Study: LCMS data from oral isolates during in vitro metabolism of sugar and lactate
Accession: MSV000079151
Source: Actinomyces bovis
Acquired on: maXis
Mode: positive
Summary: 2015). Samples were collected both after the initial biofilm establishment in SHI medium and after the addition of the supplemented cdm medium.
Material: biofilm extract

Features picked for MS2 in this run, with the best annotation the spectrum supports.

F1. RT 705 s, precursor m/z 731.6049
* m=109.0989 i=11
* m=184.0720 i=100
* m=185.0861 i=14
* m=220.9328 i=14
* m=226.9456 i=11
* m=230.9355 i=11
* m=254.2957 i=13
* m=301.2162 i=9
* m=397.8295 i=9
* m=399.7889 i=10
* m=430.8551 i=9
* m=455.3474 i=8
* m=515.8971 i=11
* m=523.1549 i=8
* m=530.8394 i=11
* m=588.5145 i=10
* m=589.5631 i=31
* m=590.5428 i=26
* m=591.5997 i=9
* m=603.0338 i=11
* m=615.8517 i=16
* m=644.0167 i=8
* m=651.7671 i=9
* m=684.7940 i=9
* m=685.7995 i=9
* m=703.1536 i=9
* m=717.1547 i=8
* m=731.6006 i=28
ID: Fragments are those of a sphingomyelin. Mass fits SM 36:1;O2, C41H83N2O6P, as [M+H]+. Sum composition; the individual chains are not resolved.
Annotated peaks: 184.0720 C5H15NO4P+; 301.2162 C20H29O2+; 731.6006 C41H84N2O6P+ precursor

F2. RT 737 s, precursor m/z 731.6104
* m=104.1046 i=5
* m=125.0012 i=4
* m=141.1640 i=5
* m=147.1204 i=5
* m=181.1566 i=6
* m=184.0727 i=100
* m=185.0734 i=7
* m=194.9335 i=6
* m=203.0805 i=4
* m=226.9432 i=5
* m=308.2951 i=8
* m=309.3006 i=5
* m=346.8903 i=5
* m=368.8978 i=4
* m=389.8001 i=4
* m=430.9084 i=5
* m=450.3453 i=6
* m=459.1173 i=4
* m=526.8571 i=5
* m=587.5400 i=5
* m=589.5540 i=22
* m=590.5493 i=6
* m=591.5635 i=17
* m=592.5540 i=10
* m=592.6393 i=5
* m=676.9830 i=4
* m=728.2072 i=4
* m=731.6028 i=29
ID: Lipid: SM 36:1;O2 (C41H83N2O6P, [M+H]+). Only the total of carbons and double bonds is known.
Annotated peaks: 125.0012 C2H6O4P+; 141.1640 C10H21+; 181.1566 C12H21O+; 184.0727 C5H15NO4P+; 308.2951 C20H38NO+; 590.5493 C38H72NO3+; 592.6393 C40H82NO+; 731.6028 C41H84N2O6P+ precursor

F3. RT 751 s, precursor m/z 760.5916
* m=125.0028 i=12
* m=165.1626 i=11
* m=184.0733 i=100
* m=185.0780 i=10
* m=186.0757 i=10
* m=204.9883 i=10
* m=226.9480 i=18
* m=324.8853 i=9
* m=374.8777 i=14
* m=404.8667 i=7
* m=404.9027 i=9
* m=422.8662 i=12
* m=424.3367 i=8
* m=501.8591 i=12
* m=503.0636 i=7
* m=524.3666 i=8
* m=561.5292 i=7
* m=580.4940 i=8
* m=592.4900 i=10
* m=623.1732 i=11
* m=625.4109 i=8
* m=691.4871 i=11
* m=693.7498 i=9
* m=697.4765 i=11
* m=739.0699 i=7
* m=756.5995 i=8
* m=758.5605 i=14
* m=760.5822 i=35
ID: PC 34:1, C42H82NO8P, [M+H]+; phosphatidylcholine by its class-specific fragments.
Annotated peaks: 165.1626 C12H21+; 204.9883 C6H6O6P+; 524.3666 C26H55NO7P+; 592.4900 C36H66NO5+; 760.5822 C42H83NO8P+ precursor

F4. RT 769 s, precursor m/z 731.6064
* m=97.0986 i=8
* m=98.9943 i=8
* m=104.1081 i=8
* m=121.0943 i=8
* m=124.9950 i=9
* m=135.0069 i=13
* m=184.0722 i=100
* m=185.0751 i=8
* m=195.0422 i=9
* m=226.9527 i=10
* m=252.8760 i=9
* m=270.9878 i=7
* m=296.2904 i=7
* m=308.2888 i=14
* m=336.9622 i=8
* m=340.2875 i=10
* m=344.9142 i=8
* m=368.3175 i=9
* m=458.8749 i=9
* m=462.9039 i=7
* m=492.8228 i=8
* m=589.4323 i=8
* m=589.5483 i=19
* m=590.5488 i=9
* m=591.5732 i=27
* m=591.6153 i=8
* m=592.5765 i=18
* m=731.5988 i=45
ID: Fragments are those of a sphingomyelin. Mass fits SM 36:1;O2, C41H83N2O6P, as [M+H]+.
Annotated peaks: 104.1081 C5H14NO+; 184.0722 C5H15NO4P+; 368.3175 C22H42NO3+; 589.4323 C31H62N2O6P+; 591.6153 C39H79N2O+; 731.5988 C41H84N2O6P+ precursor

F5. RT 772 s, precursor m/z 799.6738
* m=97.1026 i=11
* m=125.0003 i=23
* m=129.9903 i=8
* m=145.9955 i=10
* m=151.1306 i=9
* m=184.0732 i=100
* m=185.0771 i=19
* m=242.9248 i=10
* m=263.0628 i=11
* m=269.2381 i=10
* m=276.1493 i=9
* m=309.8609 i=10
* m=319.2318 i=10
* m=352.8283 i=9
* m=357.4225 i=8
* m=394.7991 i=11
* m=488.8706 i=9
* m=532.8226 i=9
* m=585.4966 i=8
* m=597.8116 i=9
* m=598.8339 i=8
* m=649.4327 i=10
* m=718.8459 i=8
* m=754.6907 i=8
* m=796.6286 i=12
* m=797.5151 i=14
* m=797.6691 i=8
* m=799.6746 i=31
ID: [M+H]+ of SM 41:2;O2, C46H91N2O6P (rule-based lipid annotation).
Annotated peaks: 97.1026 C7H13+; 125.0003 C2H6O4P+; 585.4966 C35H70O4P+; 799.6746 C46H92N2O6P+ precursor

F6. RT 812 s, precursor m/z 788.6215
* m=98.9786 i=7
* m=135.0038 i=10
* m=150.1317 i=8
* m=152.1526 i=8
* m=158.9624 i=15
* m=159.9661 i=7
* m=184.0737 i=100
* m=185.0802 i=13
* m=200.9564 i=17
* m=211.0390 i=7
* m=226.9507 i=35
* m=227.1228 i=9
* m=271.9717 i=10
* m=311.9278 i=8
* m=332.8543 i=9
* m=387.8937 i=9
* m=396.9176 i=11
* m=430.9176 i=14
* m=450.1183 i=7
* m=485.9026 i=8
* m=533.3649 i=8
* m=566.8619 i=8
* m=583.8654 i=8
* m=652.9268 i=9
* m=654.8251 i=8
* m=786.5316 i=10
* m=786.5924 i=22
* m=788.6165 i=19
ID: Fragments are those of a phosphatidylcholine. Mass fits PC 36:1, C44H86NO8P, as [M+H]+.
Annotated peaks: 185.0802 C9H13O4+; 211.0390 C13H7O3+; 533.3649 C28H54O7P+; 788.6165 C44H87NO8P+ precursor

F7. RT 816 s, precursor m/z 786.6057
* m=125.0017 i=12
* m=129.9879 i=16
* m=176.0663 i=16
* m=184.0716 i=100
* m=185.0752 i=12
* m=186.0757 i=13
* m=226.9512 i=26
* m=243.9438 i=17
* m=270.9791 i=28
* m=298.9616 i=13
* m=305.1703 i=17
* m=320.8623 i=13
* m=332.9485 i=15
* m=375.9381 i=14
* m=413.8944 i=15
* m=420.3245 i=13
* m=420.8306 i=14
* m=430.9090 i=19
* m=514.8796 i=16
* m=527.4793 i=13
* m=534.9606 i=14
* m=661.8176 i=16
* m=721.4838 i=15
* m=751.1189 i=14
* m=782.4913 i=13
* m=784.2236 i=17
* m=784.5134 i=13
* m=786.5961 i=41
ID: phosphatidylcholine; PC 36:2; C44H84NO8P; [M+H]+.
Annotated peaks: 184.0716 C5H15NO4P+; 527.4793 C36H63O2+; 786.5961 C44H85NO8P+ precursor

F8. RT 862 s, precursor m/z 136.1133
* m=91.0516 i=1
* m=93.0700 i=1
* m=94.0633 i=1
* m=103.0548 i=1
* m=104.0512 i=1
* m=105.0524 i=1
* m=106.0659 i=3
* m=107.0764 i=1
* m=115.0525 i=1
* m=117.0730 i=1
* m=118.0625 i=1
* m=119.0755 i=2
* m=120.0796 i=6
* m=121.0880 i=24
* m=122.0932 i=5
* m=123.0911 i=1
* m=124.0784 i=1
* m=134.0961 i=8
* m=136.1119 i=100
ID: The ion is C9H14N+. Likely class: Pyridines and derivatives.
Annotated peaks: 93.0700 C7H9+ (C2H5N lost); 106.0659 C7H8N+ (C2H6 lost); 120.0796 C8H10N+ (CH4 lost); 136.1119 C9H14N+ precursor

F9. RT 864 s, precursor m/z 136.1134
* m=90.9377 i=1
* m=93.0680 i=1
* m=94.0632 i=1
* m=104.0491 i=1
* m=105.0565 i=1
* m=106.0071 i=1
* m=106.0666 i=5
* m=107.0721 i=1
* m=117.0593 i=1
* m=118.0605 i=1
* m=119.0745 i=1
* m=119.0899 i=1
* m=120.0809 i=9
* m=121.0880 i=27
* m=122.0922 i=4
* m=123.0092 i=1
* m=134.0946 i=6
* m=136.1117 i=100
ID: The ion is C9H14N+.
Annotated peaks: 93.0680 C7H9+ (C2H5N lost); 106.0666 C7H8N+ (C2H6 lost); 120.0809 C8H10N+ (CH4 lost); 136.1117 C9H14N+ precursor
